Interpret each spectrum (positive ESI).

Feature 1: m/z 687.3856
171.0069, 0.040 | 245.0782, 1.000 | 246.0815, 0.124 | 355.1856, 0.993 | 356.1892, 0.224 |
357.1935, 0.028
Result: Ion formula C40H56NaO8+; adduct and structure open. Likely class: Benzene and substituted derivatives. Confidence 0.97. It comes off at 7.2 min.

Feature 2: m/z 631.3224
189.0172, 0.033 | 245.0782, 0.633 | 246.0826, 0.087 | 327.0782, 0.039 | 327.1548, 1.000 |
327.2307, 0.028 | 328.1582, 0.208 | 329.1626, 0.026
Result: Ion formula C36H48NaO8+; adduct and structure open. Likely class: Benzene and substituted derivatives. Confidence 0.98. It comes off at 6.6 min.

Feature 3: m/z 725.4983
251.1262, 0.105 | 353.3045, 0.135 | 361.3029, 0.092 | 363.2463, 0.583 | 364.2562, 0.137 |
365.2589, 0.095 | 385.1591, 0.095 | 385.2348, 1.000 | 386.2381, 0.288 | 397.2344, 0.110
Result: Ion formula C44H69O8+; adduct and structure open. Another ion of the same compound would help confirm this. Confidence 0.94. It comes off at 7.9 min.
Peak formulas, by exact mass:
  251.1262 C14H19O4+
  353.3045 C22H41O3+
  385.2348 C24H33O4+
  397.2344 C25H33O4+

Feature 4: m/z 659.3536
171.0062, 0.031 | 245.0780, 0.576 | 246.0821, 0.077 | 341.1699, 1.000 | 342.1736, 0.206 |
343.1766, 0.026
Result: Ion formula C38H52NaO8+; adduct and structure open. Likely class: Benzene and substituted derivatives. Confidence 0.98. It comes off at 6.9 min.
Peak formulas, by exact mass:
  341.1699 C19H26NaO4+

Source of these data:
Source given for the study: animalia
MS platform: maXis
Preparation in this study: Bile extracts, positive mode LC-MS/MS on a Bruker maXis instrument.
Material: bile
Method: positive mode LC-MS/MS, maXis
Study: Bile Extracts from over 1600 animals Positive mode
Keywords: Bile Acids, Animals, Bile Salts
